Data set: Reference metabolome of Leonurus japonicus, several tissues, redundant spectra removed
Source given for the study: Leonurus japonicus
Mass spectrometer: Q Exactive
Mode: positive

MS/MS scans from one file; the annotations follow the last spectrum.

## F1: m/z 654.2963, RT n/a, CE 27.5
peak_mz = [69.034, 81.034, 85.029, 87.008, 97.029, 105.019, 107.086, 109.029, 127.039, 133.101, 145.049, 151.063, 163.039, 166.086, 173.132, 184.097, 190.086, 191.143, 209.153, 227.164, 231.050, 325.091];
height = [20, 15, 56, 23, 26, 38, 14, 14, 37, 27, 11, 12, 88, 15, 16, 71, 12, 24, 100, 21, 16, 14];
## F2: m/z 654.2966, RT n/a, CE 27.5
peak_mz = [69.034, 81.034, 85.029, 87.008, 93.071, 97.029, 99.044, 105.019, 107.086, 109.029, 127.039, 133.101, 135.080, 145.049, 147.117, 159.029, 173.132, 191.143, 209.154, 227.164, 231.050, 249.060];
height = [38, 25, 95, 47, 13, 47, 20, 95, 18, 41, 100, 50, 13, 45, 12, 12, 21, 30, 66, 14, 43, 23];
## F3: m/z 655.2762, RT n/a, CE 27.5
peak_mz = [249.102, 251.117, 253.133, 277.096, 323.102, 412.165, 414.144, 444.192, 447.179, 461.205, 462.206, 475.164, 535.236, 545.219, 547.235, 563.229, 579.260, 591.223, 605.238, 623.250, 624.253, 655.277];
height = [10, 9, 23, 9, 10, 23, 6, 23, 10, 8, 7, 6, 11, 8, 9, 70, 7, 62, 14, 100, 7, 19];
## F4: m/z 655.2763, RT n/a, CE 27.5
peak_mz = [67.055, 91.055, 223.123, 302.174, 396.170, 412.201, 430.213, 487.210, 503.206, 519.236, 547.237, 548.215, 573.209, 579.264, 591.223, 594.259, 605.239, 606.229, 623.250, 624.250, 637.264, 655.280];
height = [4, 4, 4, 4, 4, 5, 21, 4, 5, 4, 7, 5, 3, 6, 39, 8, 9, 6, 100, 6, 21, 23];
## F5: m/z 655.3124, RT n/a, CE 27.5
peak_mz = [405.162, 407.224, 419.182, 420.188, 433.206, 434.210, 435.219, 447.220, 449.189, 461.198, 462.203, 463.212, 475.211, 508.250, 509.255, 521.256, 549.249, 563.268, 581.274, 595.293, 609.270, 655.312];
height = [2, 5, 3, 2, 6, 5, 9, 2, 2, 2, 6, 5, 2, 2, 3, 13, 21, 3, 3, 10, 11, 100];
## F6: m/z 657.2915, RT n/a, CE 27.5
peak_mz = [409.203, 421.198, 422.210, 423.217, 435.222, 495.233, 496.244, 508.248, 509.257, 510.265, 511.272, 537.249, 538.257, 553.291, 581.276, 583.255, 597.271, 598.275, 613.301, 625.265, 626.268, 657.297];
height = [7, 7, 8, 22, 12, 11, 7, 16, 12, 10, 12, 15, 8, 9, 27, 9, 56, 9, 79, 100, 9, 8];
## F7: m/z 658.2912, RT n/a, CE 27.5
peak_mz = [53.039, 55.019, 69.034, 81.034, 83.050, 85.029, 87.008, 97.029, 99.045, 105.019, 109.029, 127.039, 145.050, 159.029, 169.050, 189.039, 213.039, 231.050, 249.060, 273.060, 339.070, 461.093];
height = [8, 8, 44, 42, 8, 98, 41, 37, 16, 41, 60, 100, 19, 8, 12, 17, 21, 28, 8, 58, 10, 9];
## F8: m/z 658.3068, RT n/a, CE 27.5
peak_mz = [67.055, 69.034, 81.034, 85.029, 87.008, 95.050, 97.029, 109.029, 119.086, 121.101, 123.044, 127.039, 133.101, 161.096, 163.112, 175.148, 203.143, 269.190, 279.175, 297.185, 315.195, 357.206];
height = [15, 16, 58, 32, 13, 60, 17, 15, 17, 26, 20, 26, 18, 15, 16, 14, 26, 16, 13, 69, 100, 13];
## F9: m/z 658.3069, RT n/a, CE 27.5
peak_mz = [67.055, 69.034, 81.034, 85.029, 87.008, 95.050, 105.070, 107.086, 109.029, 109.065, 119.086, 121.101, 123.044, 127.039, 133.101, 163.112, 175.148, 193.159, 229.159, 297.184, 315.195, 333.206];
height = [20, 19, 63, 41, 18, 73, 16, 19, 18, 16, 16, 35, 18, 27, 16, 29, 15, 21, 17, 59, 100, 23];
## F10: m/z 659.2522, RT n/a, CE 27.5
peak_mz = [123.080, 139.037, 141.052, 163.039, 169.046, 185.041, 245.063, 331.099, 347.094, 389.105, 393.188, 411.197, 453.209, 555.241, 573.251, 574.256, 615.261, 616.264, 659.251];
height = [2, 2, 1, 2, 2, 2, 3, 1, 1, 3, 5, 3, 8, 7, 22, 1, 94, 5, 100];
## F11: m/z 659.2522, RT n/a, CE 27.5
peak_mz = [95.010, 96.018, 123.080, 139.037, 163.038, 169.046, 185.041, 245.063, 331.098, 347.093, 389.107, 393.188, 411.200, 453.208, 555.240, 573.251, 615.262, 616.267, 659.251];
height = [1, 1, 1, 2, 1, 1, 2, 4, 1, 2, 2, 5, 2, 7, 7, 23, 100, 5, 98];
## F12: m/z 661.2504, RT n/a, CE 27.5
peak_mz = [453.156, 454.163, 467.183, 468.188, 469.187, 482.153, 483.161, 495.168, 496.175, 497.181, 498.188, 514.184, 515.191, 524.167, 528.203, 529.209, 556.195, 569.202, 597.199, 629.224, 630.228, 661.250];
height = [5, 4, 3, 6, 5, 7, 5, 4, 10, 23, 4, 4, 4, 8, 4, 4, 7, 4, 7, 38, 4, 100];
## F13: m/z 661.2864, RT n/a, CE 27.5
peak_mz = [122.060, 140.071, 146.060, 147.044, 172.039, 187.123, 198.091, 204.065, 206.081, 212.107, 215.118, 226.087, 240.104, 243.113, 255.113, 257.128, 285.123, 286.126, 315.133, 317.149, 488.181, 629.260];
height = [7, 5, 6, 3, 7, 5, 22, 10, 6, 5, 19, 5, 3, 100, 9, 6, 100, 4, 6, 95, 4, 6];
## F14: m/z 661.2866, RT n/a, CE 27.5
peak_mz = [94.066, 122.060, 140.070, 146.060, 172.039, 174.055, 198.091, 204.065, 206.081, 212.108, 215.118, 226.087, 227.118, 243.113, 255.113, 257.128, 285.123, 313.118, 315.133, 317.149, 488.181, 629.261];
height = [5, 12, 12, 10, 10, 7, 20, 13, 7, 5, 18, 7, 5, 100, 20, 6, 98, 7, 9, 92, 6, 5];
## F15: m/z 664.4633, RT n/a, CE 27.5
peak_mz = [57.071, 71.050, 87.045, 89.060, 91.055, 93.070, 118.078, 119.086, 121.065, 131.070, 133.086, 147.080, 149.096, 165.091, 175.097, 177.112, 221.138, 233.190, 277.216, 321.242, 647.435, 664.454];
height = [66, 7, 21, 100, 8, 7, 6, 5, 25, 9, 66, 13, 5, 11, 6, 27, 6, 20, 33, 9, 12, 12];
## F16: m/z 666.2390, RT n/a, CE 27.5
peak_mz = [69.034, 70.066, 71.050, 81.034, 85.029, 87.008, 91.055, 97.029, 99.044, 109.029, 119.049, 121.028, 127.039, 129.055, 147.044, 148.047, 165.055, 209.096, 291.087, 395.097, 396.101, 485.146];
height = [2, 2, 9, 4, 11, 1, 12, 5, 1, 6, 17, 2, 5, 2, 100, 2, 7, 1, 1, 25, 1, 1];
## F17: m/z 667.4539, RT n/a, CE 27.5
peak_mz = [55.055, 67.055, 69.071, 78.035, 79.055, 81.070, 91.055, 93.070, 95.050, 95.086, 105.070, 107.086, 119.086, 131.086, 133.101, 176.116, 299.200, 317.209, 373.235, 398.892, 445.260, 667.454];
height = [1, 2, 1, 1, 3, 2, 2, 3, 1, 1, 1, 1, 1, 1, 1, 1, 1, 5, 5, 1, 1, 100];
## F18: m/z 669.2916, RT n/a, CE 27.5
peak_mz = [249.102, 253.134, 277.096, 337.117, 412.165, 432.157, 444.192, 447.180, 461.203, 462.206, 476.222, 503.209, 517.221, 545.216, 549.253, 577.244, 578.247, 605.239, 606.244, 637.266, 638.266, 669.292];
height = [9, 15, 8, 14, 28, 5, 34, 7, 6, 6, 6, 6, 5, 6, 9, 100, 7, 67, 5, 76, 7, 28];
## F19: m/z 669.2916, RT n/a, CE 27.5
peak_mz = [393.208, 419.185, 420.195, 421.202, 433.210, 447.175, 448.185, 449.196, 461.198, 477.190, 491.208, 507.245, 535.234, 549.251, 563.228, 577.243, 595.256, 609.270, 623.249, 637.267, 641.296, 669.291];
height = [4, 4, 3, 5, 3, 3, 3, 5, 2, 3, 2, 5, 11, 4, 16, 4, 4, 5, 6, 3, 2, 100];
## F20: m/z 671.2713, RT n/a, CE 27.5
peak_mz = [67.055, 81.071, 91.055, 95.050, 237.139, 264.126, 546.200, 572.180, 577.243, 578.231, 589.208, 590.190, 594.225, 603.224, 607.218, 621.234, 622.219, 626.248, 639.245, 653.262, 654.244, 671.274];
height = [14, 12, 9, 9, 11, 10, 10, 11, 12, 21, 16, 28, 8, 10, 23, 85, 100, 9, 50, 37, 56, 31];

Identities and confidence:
F1 (654.2963): The ion is C28H48NO16+.
Peak formulas, by exact mass: 231.050 C9H11O7+; 227.164 C13H23O3+; 209.153 C13H21O2+; 191.143 C13H19O+; 190.086 C11H12NO2+; 184.097 C9H14NO3+; 173.132 C13H17+; 166.086 C9H12NO2+; 163.039 C9H7O3+; 151.063 C8H9NO2+•; 145.049 C6H9O4+; 133.101 C10H13+; 127.039 C6H7O3+; 109.029 C6H5O2+; 107.086 C8H11+; 105.019 C3H5O4+; 97.029 C5H5O2+; 87.008 C3H3O3+; 85.029 C4H5O2+; 81.034 C5H5O+; 69.034 C4H5O+
F2 (654.2966): Ion C28H48NO16+, likely [M+NH4]+ of C28H44O16; structure open.
Peak formulas, by exact mass: 249.060 C9H13O8+; 231.050 C9H11O7+; 227.164 C13H23O3+; 209.154 C13H21O2+; 191.143 C13H19O+; 173.132 C13H17+; 159.029 C6H7O5+; 147.117 C11H15+; 145.049 C6H9O4+; 135.080 C9H11O+; 133.101 C10H13+; 127.039 C6H7O3+; 109.029 C6H5O2+; 107.086 C8H11+; 105.019 C3H5O4+; 99.044 C5H7O2+; 97.029 C5H5O2+; 93.071 C7H9+; 87.008 C3H3O3+; 85.029 C4H5O2+; 81.034 C5H5O+; 69.034 C4H5O+
F3 (655.2762): Ion C36H39N4O8+, likely [M+H]+ of C36H38N4O8; structure open. Class: Tetrapyrroles and derivatives.
Peak formulas, by exact mass: 655.277 C36H39N4O8+ precursor; 623.250 C35H35N4O7+ (loss of CH4O); 591.223 C34H31N4O6+ (loss of C2H8O2); 579.260 C34H35N4O5+ (loss of C2H4O3); 563.229 C33H31N4O5+ (loss of C3H8O3); 462.206 C31H28NO3+ (loss of C5H11N3O5); 444.192 C26H26N3O4+; 412.165 C25H22N3O3+; 253.133 C16H17N2O+; 251.117 C16H15N2O+; 249.102 C16H13N2O+
Ranked candidates for C36H38N4O8 [M+H]+: C=CC1=C(C)C(=CC2=NC(=C3c4[nH]c(Cc5[nH]c(C=O)c(C=O)c5CC)c(C)c4C(=O)C3C(=O)OC)C(CCC(=O)OC)C2C)NC1=O (0.42); none of these (0.58)
F4 (655.2763): Ion C36H39N4O8+, likely [M+H]+ of C36H38N4O8; structure open. Class: Tetrapyrroles and derivatives.
Peak formulas, by exact mass: 655.280 C36H39N4O8+ precursor; 623.250 C35H35N4O7+ (loss of CH4O); 605.239 C35H33N4O6+ (loss of CH6O2); 594.259 C35H36N3O6+ (loss of CH3NO2); 591.223 C34H31N4O6+ (loss of C2H8O2); 503.206 C30H31O7+ (loss of C6H8N4O); 430.213 C26H28N3O3+; 412.201 C26H26N3O2+; 223.123 C15H15N2+
F5 (655.3124): Ion C37H43N4O7+, likely [M+H]+ of C37H42N4O7; structure open. Class: Tetrapyrroles and derivatives.
Peak formulas, by exact mass: 655.312 C37H43N4O7+ precursor; 609.270 C35H37N4O6+ (loss of C2H6O); 595.293 C35H39N4O5+ (loss of C2H4O2); 563.268 C36H37NO5+•; 549.249 C33H33N4O4+ (loss of C4H10O3); 521.256 C32H33N4O3+ (loss of C5H10O4); 508.250 C33H34NO4+ (loss of C4H9N3O3); 462.203 C26H28N3O5+ (loss of C11H15NO2); 449.189 C34H25O+; 447.220 C29H27N4O+; 419.182 C21H27N2O7+; 407.224 C27H27N4+
F6 (657.2915): Ion C36H41N4O8+, likely [M+H]+ of C36H40N4O8; structure open. Class: Tetrapyrroles and derivatives.
Peak formulas, by exact mass: 657.297 C36H41N4O8+ precursor; 625.265 C35H37N4O7+ (loss of CH4O); 613.301 C35H41N4O6+ (loss of CO2); 597.271 C34H37N4O6+ (loss of C2H4O2); 583.255 C33H35N4O6+ (loss of C3H6O2); 581.276 C34H37N4O5+ (loss of C2H4O3); 510.265 C33H36NO4+ (loss of C3H5N3O4); 496.244 C27H34N3O6+ (loss of C9H7NO2); 495.233 C34H29N3O+•; 421.198 C21H29N2O7+; 409.203 C26H25N4O+
F7 (658.2912): Ion C27H48NO17+, likely [M+NH4]+ of C27H44O17; structure open.
Peak formulas, by exact mass: 273.060 C11H13O8+; 249.060 C9H13O8+; 231.050 C9H11O7+; 213.039 C9H9O6+; 189.039 C7H9O6+; 169.050 C8H9O4+; 159.029 C6H7O5+; 145.050 C6H9O4+; 127.039 C6H7O3+; 109.029 C6H5O2+; 105.019 C3H5O4+; 99.045 C5H7O2+; 97.029 C5H5O2+; 87.008 C3H3O3+; 85.029 C4H5O2+; 83.050 C5H7O+; 81.034 C5H5O+; 69.034 C4H5O+; 55.019 C3H3O+; 53.039 C4H5+
F8 (658.3068): Ion C31H48NO14+, likely [M+NH4]+ of C31H44O14; structure open. Class: Prenol lipids.
Peak formulas, by exact mass: 357.206 C22H29O4+; 315.195 C20H27O3+; 297.185 C20H25O2+; 279.175 C20H23O+; 269.190 C19H25O+; 203.143 C14H19O+; 175.148 C13H19+; 163.112 C11H15O+; 161.096 C11H13O+; 133.101 C10H13+; 127.039 C6H7O3+; 123.044 C7H7O2+; 121.101 C9H13+; 119.086 C9H11+; 109.029 C6H5O2+; 97.029 C5H5O2+; 95.050 C6H7O+; 87.008 C3H3O3+; 85.029 C4H5O2+; 81.034 C5H5O+; 69.034 C4H5O+; 67.055 C5H7+
F9 (658.3069): Ion C31H48NO14+, likely [M+NH4]+ of C31H44O14; structure open. Class: Prenol lipids.
Peak formulas, by exact mass: 333.206 C20H29O4+; 315.195 C20H27O3+; 229.159 C16H21O+; 193.159 C13H21O+; 175.148 C13H19+; 163.112 C11H15O+; 133.101 C10H13+; 127.039 C6H7O3+; 123.044 C7H7O2+; 121.101 C9H13+; 119.086 C9H11+; 109.065 C7H9O+; 109.029 C6H5O2+; 107.086 C8H11+; 105.070 C8H9+; 95.050 C6H7O+; 87.008 C3H3O3+; 85.029 C4H5O2+; 81.034 C5H5O+; 69.034 C4H5O+; 67.055 C5H7+
F10 (659.2522): Ion C28H44NaO16+, likely [M+Na]+ of C28H44O16; structure open.
Peak formulas, by exact mass: 659.251 C28H44NaO16+ precursor; 615.261 C27H44NaO14+ (loss of CO2); 573.251 C25H42NaO13+ (loss of C3H2O3); 555.241 C25H40NaO12+ (loss of C3H4O4); 393.188 C19H30NaO7+
F11 (659.2522): Ion C28H44NaO16+, likely [M+Na]+ of C28H44O16; structure open.
Peak formulas, by exact mass: 659.251 C28H44NaO16+ precursor; 615.262 C27H44NaO14+ (loss of CO2); 573.251 C25H42NaO13+ (loss of C3H2O3); 393.188 C19H30NaO7+
F12 (661.2504): No confident match or formula.
F13 (661.2864): Ion C35H41N4O9+, likely [M+H]+ of C35H40N4O9; structure open. Class: Tetrapyrroles and derivatives.
Peak formulas, by exact mass: 629.260 C34H37N4O8+ (loss of CH4O); 488.181 C27H26N3O6+ (loss of C8H15NO3); 317.149 C17H21N2O4+; 315.133 C17H19N2O4+; 285.123 C16H17N2O3+; 257.128 C15H17N2O2+; 255.113 C15H15N2O2+; 243.113 C14H15N2O2+; 226.087 C14H12NO2+; 215.118 C13H15N2O+; 212.107 C14H14NO+; 206.081 C11H12NO3+; 204.065 C11H10NO3+; 198.091 C13H12NO+; 187.123 C12H15N2+; 172.039 C10H6NO2+; 146.060 C9H8NO+; 140.071 C7H10NO2+; 122.060 C7H8NO+
F14 (661.2866): Ion C35H41N4O9+, likely [M+H]+ of C35H40N4O9; structure open. Class: Tetrapyrroles and derivatives.
Peak formulas, by exact mass: 629.261 C34H37N4O8+ (loss of CH4O); 488.181 C27H26N3O6+ (loss of C8H15NO3); 317.149 C17H21N2O4+; 315.133 C17H19N2O4+; 313.118 C17H17N2O4+; 285.123 C16H17N2O3+; 257.128 C15H17N2O2+; 255.113 C15H15N2O2+; 243.113 C14H15N2O2+; 227.118 C14H15N2O+; 226.087 C14H12NO2+; 215.118 C13H15N2O+; 212.108 C14H14NO+; 206.081 C11H12NO3+; 204.065 C11H10NO3+; 198.091 C13H12NO+; 174.055 C10H8NO2+; 172.039 C10H6NO2+; 146.060 C9H8NO+; 140.070 C7H10NO2+; 122.060 C7H8NO+; 94.066 C6H8N+
F15 (664.4633): Ion C34H66NO11+, likely [M+NH4]+ of C34H62O11; structure open.
Peak formulas, by exact mass: 321.242 C20H33O3+; 277.216 C18H29O2+; 233.190 C16H25O+; 221.138 C10H21O5+; 177.112 C8H17O4+; 175.097 C8H15O4+; 165.091 C10H13O2+; 149.096 C10H13O+; 147.080 C10H11O+; 133.086 C6H13O3+; 131.070 C6H11O3+; 121.065 C8H9O+; 119.086 C9H11+; 93.070 C7H9+; 91.055 C7H7+; 89.060 C4H9O2+; 87.045 C4H7O2+; 71.050 C4H7O+; 57.071 C4H9+
Ranked candidates for C34H62O11 [M+NH4]+: Oxtoxynol-10, CC(C)(C)CC(C)(C)c1ccc(OCCOCCOCCOCCOCCOCCOCCOCCOCCOCCO)cc1 (0.48); CCCCCCCCc1ccc(OCCOCCOCCOCCOCCOCCOCCOCCOCCOCCO)cc1 (0.10); none of these (0.42)
F16 (666.2390): Ion C31H40NO15+, likely [M+NH4]+ of C31H36O15; structure open. Class: Cinnamic acids and derivatives.
Peak formulas, by exact mass: 395.097 C18H19O10+; 165.055 C9H9O3+; 147.044 C9H7O2+; 127.039 C6H7O3+; 119.049 C8H7O+; 109.029 C6H5O2+; 97.029 C5H5O2+; 91.055 C7H7+; 85.029 C4H5O2+; 71.050 C4H7O+
F17 (667.4539): Ion C39H64NaO7+, likely [M+Na]+ of C39H64O7; structure open.
Peak formulas, by exact mass: 667.454 C39H64NaO7+ precursor; 445.260 C26H37O6+; 373.235 C21H34NaO4+; 317.209 C18H30NaO3+; 133.101 C10H13+; 131.086 C10H11+; 119.086 C9H11+; 107.086 C8H11+; 105.070 C8H9+; 95.086 C7H11+; 95.050 C6H7O+; 93.070 C7H9+; 91.055 C7H7+; 81.070 C6H9+; 79.055 C6H7+; 69.071 C5H9+; 67.055 C5H7+; 55.055 C4H7+
Ranked candidates for C39H64O7 [M+Na]+: DG(9D3/9D3/0:0), CCCc1oc(CCCCCCCCC(=O)OCC(CO)OC(=O)CCCCCCCCc2oc(CCC)c(C)c2C)c(C)c1C (0.41); CCCCCCc1ccc(CCCCCCCC(=O)OCC(O)COC(=O)CCCCCCCc2ccc(CCCCCC)o2)o1 (0.07); CCCc1oc(CCCCCCCCC(=O)OCC(O)COC(=O)CCCCCCCCc2oc(CCC)c(C)c2C)c(C)c1C (in silico) (0.04); none of these (0.48)
F18 (669.2916): Ion C37H41N4O8+, likely [M+H]+ of C37H40N4O8; structure open. Class: Tetrapyrroles and derivatives.
Peak formulas, by exact mass: 669.292 C37H41N4O8+ precursor; 637.266 C36H37N4O7+ (loss of CH4O); 605.239 C35H33N4O6+ (loss of C2H8O2); 577.244 C34H33N4O5+ (loss of C3H8O3); 476.222 C32H30NO3+ (loss of C5H11N3O5); 447.180 C27H27O6+; 444.192 C26H26N3O4+; 412.165 C25H22N3O3+; 253.134 C16H17N2O+; 249.102 C16H13N2O+
F19 (669.2916): Ion C37H41N4O8+, likely [M+H]+ of C37H40N4O8; structure open. Class: Tetrapyrroles and derivatives.
Peak formulas, by exact mass: 669.291 C37H41N4O8+ precursor; 641.296 C36H41N4O7+ (loss of CO); 637.267 C36H37N4O7+ (loss of CH4O); 623.249 C35H35N4O7+ (loss of C2H6O); 595.256 C34H35N4O6+ (loss of C3H6O2); 563.228 C33H31N4O5+ (loss of C4H10O3); 549.251 C33H33N4O4+ (loss of C4H8O4); 448.185 C22H28N2O8+•; 419.185 C26H27O5+
F20 (671.2713): Ion C36H39N4O9+, likely [M+H]+ of C36H38N4O9; structure open. Class: Tetrapyrroles and derivatives.
Peak formulas, by exact mass: 671.274 C36H39N4O9+ precursor; 654.244 C36H36N3O9+ (loss of NH3); 653.262 C36H37N4O8+ (loss of H2O); 639.245 C35H35N4O8+ (loss of CH4O); 622.219 C35H32N3O8+ (loss of CH7NO); 621.234 C35H33N4O7+ (loss of CH6O2); 607.218 C34H31N4O7+ (loss of C2H8O2); 603.224 C35H31N4O6+ (loss of CH8O3); 594.225 C34H32N3O7+ (loss of C2H7NO2); 589.208 C34H29N4O6+ (loss of C2H10O3); 578.231 C34H32N3O6+ (loss of C2H7NO3); 572.180 C31H28N2O9+•; 546.200 C30H30N2O8+•; 264.126 C17H16N2O+•; 237.139 C16H17N2+; 95.050 C6H7O+; 91.055 C7H7+; 81.071 C6H9+; 67.055 C5H7+
